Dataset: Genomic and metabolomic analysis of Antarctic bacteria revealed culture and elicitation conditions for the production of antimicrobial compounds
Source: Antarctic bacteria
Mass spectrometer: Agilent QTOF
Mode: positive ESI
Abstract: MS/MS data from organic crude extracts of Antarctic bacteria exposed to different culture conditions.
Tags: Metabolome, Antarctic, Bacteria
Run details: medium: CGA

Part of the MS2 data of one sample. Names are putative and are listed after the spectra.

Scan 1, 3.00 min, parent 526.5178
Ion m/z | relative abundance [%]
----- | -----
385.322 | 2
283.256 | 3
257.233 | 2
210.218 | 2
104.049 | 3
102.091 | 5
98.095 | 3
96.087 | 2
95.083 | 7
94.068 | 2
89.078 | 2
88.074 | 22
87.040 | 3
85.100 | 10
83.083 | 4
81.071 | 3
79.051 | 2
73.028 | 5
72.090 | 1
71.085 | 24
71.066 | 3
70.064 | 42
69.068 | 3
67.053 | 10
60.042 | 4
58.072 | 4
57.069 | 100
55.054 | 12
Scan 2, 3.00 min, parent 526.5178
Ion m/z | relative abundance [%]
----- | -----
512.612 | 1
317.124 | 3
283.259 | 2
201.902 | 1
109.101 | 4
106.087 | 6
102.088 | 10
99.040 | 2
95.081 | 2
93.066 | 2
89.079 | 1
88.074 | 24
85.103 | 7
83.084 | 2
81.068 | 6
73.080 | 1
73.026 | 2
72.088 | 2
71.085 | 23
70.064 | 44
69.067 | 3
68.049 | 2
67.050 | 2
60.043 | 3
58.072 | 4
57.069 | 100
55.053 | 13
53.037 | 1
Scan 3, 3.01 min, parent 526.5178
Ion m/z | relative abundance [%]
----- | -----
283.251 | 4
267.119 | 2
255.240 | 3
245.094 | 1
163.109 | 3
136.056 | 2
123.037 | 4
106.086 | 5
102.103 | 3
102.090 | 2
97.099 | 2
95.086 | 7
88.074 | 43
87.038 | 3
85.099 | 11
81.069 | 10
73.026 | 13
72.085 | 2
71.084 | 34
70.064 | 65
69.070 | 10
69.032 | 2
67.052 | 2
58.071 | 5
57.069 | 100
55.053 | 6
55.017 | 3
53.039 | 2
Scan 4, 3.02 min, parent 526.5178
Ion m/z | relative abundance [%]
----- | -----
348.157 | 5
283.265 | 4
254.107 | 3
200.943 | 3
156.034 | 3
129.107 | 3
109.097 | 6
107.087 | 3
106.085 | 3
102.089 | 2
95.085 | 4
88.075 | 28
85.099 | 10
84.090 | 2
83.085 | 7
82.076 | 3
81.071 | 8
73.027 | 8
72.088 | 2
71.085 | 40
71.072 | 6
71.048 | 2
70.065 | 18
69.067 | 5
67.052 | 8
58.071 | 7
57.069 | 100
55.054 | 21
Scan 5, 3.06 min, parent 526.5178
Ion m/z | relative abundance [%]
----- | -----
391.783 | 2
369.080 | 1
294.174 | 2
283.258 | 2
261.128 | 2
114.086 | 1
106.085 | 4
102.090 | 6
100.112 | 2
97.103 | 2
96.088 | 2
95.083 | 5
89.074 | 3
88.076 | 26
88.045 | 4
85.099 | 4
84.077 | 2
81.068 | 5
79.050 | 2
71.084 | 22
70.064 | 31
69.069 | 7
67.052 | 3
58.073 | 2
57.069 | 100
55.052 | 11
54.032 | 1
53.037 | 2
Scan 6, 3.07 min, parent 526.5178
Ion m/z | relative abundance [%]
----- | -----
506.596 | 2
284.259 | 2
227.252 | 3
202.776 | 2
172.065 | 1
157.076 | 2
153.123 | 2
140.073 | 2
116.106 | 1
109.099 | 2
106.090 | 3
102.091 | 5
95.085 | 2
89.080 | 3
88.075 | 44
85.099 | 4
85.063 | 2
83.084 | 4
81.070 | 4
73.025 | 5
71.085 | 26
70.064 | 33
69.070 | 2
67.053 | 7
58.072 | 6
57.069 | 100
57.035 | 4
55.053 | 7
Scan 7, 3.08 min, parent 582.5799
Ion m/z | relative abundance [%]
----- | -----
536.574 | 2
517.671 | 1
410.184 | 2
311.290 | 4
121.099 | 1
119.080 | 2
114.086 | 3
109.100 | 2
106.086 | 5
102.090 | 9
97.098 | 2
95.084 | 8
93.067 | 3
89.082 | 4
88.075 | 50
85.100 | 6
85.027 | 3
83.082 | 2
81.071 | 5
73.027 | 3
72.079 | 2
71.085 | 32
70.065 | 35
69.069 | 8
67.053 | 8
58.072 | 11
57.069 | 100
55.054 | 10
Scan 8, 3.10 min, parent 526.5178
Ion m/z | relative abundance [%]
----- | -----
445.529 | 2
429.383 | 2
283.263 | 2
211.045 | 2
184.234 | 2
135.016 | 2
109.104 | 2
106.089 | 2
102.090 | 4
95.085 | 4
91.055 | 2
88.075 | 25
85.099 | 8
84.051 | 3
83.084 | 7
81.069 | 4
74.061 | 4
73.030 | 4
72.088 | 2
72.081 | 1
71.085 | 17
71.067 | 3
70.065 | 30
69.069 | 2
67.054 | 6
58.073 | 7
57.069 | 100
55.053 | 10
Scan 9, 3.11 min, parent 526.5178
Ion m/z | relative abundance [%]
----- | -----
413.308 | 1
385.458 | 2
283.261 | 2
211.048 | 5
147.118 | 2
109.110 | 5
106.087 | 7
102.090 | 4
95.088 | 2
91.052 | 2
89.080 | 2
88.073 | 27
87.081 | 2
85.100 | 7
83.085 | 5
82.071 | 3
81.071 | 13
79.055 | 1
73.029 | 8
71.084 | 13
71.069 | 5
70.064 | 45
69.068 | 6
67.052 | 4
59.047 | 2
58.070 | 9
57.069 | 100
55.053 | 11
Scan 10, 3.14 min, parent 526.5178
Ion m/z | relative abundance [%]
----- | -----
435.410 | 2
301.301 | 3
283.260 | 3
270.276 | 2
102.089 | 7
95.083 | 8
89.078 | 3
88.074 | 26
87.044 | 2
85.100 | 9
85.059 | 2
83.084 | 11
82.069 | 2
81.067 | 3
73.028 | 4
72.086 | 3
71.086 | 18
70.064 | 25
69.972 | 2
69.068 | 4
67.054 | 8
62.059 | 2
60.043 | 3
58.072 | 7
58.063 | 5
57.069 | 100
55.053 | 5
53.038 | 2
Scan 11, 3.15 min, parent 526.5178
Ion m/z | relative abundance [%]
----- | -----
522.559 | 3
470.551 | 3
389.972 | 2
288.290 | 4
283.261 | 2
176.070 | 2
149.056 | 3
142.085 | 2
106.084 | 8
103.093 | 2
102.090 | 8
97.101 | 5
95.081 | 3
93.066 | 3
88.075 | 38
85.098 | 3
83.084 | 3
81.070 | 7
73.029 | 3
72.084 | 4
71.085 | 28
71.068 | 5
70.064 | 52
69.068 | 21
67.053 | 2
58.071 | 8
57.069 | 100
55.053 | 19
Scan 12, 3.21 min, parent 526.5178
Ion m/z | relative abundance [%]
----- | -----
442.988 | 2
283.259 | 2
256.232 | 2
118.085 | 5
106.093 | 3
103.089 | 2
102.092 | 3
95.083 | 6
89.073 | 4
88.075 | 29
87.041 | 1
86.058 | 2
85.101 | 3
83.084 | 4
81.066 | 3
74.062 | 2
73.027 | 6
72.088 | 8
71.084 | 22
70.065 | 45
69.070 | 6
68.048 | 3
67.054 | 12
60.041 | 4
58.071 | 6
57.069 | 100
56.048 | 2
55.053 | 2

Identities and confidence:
1 (526.5178): The ion is C33H68NO3+.
Fragment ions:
55.054 C4H7+
57.069 C4H9+
67.053 C5H7+
71.085 C5H11+
73.028 C3H5O2+
85.100 C6H13+
2 (526.5178): The ion is C33H68NO3+.
Fragment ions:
55.053 C4H7+
57.069 C4H9+
71.085 C5H11+
81.068 C6H9+
109.101 C8H13+
3 (526.5178): The ion is C33H68NO3+.
Fragment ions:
55.053 C4H7+
57.069 C4H9+
69.070 C5H9+
71.084 C5H11+
81.069 C6H9+
95.086 C7H11+
4 (526.5178): The ion is C33H68NO3+.
Fragment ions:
55.054 C4H7+
57.069 C4H9+
71.085 C5H11+
73.027 C3H5O2+
81.071 C6H9+
83.085 C6H11+
85.099 C6H13+
5 (526.5178): The ion is C33H68NO3+.
Fragment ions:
57.069 C4H9+
69.069 C5H9+
71.084 C5H11+
81.068 C6H9+
6 (526.5178): The ion is C33H68NO3+.
Fragment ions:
55.053 C4H7+
57.069 C4H9+
67.053 C5H7+
71.085 C5H11+
83.084 C6H11+
7 (582.5799): Formula only (level 4): C37H75NO3, [M+H]+.
Fragment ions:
55.054 C4H7+
57.069 C4H9+
67.053 C5H7+
69.069 C5H9+
70.065 C4H8N+
71.085 C5H11+
81.071 C6H9+
85.100 C6H13+
88.075 C4H10NO+
95.084 C7H11+
102.090 C5H12NO+
106.086 C4H12NO2+
8 (526.5178): The ion is C33H68NO3+.
Fragment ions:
55.053 C4H7+
57.069 C4H9+
67.054 C5H7+
71.085 C5H11+
73.030 C3H5O2+
81.069 C6H9+
9 (526.5178): The ion is C33H68NO3+.
Fragment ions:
55.053 C4H7+
57.069 C4H9+
69.068 C5H9+
71.084 C5H11+
73.029 C3H5O2+
81.071 C6H9+
83.085 C6H11+
85.100 C6H13+
10 (526.5178): The ion is C33H68NO3+.
Fragment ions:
55.053 C4H7+
57.069 C4H9+
67.054 C5H7+
71.086 C5H11+
73.028 C3H5O2+
83.084 C6H11+
85.100 C6H13+
11 (526.5178): The ion is C33H68NO3+.
Fragment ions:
55.053 C4H7+
57.069 C4H9+
71.085 C5H11+
81.070 C6H9+
97.101 C7H13+
288.290 C17H38NO2+
12 (526.5178): The ion is C33H68NO3+.
Fragment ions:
57.069 C4H9+
67.054 C5H7+
69.070 C5H9+
71.084 C5H11+
73.027 C3H5O2+
83.084 C6H11+
